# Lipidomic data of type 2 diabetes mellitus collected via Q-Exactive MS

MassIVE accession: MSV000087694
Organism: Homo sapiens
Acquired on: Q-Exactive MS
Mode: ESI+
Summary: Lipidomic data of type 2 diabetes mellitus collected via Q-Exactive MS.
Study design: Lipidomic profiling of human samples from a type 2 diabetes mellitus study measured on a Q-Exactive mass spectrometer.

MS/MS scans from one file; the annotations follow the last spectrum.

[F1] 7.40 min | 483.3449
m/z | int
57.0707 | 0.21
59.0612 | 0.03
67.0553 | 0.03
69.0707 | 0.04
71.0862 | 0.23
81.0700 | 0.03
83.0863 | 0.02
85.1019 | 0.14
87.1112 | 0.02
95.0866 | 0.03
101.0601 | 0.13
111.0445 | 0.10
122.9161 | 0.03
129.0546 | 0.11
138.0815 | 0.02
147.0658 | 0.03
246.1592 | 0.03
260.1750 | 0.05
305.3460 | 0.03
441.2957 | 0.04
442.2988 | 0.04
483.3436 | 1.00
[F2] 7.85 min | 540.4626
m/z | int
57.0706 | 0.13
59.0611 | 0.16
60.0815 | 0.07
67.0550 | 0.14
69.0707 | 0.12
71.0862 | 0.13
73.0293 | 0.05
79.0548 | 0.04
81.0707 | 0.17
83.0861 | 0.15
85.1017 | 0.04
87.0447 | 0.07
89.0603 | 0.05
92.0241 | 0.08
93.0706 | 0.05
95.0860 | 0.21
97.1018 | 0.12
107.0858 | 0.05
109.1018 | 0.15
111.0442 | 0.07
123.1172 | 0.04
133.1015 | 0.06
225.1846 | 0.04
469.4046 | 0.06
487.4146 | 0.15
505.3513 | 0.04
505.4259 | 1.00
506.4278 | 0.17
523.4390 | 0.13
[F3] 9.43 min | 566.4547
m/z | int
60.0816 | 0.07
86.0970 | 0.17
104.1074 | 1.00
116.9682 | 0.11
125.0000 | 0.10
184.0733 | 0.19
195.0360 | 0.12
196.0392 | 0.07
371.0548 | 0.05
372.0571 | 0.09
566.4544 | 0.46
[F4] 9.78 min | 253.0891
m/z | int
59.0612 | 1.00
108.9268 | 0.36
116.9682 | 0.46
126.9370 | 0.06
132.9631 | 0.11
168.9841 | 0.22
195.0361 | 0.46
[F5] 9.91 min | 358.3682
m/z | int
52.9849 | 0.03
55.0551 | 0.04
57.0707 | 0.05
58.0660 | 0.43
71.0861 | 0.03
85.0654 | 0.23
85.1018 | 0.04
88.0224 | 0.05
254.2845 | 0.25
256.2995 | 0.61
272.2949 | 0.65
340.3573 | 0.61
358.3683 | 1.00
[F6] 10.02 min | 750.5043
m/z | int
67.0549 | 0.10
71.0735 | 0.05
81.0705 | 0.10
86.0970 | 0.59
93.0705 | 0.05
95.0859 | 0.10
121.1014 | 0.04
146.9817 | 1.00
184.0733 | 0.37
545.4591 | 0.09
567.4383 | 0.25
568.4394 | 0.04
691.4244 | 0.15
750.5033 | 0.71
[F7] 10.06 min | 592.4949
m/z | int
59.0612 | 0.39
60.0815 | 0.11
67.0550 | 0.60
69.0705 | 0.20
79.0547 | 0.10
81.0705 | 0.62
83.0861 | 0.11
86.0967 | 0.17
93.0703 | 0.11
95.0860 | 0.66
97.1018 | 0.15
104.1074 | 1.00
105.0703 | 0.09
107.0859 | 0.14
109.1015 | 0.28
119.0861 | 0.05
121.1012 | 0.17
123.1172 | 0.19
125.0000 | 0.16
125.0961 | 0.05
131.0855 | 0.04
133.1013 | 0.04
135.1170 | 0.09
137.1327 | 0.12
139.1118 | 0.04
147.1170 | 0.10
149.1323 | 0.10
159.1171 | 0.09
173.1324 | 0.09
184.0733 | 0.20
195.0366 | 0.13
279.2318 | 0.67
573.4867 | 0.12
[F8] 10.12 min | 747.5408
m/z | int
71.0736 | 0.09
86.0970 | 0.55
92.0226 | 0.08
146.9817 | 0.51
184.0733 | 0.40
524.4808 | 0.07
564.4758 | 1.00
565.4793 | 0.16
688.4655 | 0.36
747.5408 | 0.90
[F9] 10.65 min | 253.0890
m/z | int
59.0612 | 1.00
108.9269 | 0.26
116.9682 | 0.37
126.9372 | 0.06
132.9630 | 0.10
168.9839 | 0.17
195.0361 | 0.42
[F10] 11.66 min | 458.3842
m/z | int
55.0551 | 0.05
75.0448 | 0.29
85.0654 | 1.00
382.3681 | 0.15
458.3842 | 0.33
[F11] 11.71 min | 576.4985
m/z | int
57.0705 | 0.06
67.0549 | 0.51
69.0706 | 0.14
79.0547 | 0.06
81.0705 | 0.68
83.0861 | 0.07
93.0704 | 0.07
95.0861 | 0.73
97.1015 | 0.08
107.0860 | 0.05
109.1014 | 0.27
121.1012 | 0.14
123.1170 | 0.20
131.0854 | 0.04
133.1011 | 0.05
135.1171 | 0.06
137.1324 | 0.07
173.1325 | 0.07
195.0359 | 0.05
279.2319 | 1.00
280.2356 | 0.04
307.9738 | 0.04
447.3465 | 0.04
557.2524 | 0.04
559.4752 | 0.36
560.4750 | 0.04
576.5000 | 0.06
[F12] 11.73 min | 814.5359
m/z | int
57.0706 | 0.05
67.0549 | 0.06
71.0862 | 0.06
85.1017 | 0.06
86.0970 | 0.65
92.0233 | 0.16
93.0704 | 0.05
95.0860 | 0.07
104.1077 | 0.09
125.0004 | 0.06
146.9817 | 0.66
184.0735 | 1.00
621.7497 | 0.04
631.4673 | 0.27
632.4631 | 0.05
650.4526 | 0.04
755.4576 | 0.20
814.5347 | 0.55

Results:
F1 (483.3449): Composition C29H48NaO4+; not identified further. Another ion of the same compound would help confirm this.
Assigned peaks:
m/z 483.3436 C29H48NaO4+ (precursor)
m/z 147.0658 C6H11O4+
m/z 129.0546 C6H9O3+
m/z 111.0445 C6H7O2+
m/z 101.0601 C5H9O2+
m/z 95.0866 C7H11+
m/z 85.1019 C6H13+
m/z 83.0863 C6H11+
m/z 81.0700 C6H9+
m/z 71.0862 C5H11+
m/z 69.0707 C5H9+
m/z 67.0553 C5H7+
m/z 57.0707 C4H9+
F2 (540.4626): Tentative composition C32H62NO5+.
Assigned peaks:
m/z 523.4390 C32H59O5+ (loss of NH3)
m/z 505.4259 C32H57O4+ (loss of H2O + NH3)
m/z 469.4046 C32H53O2+ (loss of H9NO3)
m/z 133.1015 C10H13+
m/z 123.1172 C9H15+
m/z 111.0442 C6H7O2+
m/z 109.1018 C8H13+
m/z 107.0858 C8H11+
m/z 97.1018 C7H13+
m/z 95.0860 C7H11+
m/z 93.0706 C7H9+
m/z 87.0447 C4H7O2+
m/z 85.1017 C6H13+
m/z 83.0861 C6H11+
m/z 81.0707 C6H9+
m/z 79.0548 C6H7+
m/z 73.0293 C3H5O2+
m/z 71.0862 C5H11+
m/z 69.0707 C5H9+
m/z 67.0550 C5H7+
m/z 57.0706 C4H9+
F3 (566.4547): Composition C32H65KNO4+; not identified further. Another ion of the same compound would help confirm this.
Assigned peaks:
m/z 566.4544 C32H65KNO4+ (precursor)
m/z 184.0733 C7H15KNO2+
m/z 125.0000 C4H6KO2+
m/z 104.1074 C5H14NO+
m/z 86.0970 C5H12N+
m/z 60.0816 C3H10N+
F4 (253.0891): No annotation.
F5 (358.3682): Composition C22H48NO2+; not identified further.
Assigned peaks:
m/z 358.3683 C22H48NO2+ (precursor)
m/z 272.2949 C17H38NO+ (loss of C5H10O)
m/z 254.2845 C17H36N+
m/z 85.1018 C6H13+
m/z 85.0654 C5H9O+
m/z 71.0861 C5H11+
m/z 58.0660 C3H8N+
m/z 57.0707 C4H9+
m/z 55.0551 C4H7+
F6 (750.5043): Ion C40H74NNaO8P+, likely [M+Na]+ of C40H74NO8P; structure open. Likely class: Glycerophospholipids.
Assigned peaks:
m/z 750.5033 C40H74NNaO8P+ (precursor)
m/z 545.4591 C35H61O4+
m/z 146.9817 C2H5NaO4P+
m/z 121.1014 C9H13+
m/z 95.0859 C7H11+
m/z 93.0705 C7H9+
m/z 86.0970 C5H12N+
m/z 81.0705 C6H9+
m/z 67.0549 C5H7+
F7 (592.4949): Composition C36H66NO5+; not identified further.
Assigned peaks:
m/z 184.0733 C9H12O4+•
m/z 173.1324 C13H17+
m/z 159.1171 C12H15+
m/z 149.1323 C11H17+
m/z 147.1170 C11H15+
m/z 139.1118 C9H15O+
m/z 137.1327 C10H17+
m/z 135.1170 C10H15+
m/z 133.1013 C10H13+
m/z 131.0855 C10H11+
m/z 125.0961 C8H13O+
m/z 123.1172 C9H15+
m/z 121.1012 C9H13+
m/z 119.0861 C9H11+
m/z 109.1015 C8H13+
m/z 107.0859 C8H11+
m/z 105.0703 C8H9+
m/z 97.1018 C7H13+
m/z 95.0860 C7H11+
m/z 93.0703 C7H9+
m/z 83.0861 C6H11+
m/z 81.0705 C6H9+
m/z 79.0547 C6H7+
m/z 69.0705 C5H9+
m/z 67.0550 C5H7+
F8 (747.5408): Ion C41H77N2NaO6P+, likely [M+Na]+ of C41H77N2O6P; structure open.
Assigned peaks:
m/z 747.5408 C41H77N2NaO6P+ (precursor)
m/z 524.4808 C34H63NNaO+
m/z 146.9817 C2H5NaO4P+
m/z 86.0970 C5H12N+
F9 (253.0890): Unassigned.
F10 (458.3842): Tentative composition C26H52NO5+.
Assigned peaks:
m/z 458.3842 C26H52NO5+ (precursor)
m/z 382.3681 C24H48NO2+ (loss of C2H4O3)
m/z 85.0654 C5H9O+
m/z 75.0448 C3H7O2+
m/z 55.0551 C4H7+
F11 (576.4985): Ion C36H66NO4+, likely [M+NH4]+ of C36H62O4; structure open.
Assigned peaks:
m/z 576.5000 C36H66NO4+ (precursor)
m/z 559.4752 C36H63O4+ (loss of NH3)
m/z 279.2319 C18H31O2+
m/z 173.1325 C13H17+
m/z 137.1324 C10H17+
m/z 135.1171 C10H15+
m/z 133.1011 C10H13+
m/z 131.0854 C10H11+
m/z 123.1170 C9H15+
m/z 121.1012 C9H13+
m/z 109.1014 C8H13+
m/z 107.0860 C8H11+
m/z 97.1015 C7H13+
m/z 95.0861 C7H11+
m/z 93.0704 C7H9+
m/z 83.0861 C6H11+
m/z 81.0705 C6H9+
m/z 79.0547 C6H7+
m/z 69.0706 C5H9+
m/z 67.0549 C5H7+
m/z 57.0705 C4H9+
Candidates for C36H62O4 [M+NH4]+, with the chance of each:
0.07 CCCCCC=CCC=CCCCCCCCC(=O)OC(C=CC=CCCCCCCCC(=O)O)CCCCC
0.06 CCCCCC=CCC=CCCCCCCCC(=O)OC(CCCCCCC=CCC=CCCCCC)C(=O)O
0.87 none of these
F12 (814.5359): Composition C45H78NNaO8P+; not identified further. Likely class: Glycerophospholipids.
Assigned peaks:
m/z 814.5347 C45H78NNaO8P+ (precursor)
m/z 650.4526 C35H66NNaO6P+
m/z 632.4631 C32H68NNaO7P+
m/z 146.9817 C2H5NaO4P+
m/z 104.1077 C5H14NO+
m/z 95.0860 C7H11+
m/z 93.0704 C7H9+
m/z 86.0970 C5H12N+
m/z 85.1017 C6H13+
m/z 71.0862 C5H11+
m/z 67.0549 C5H7+
m/z 57.0706 C4H9+
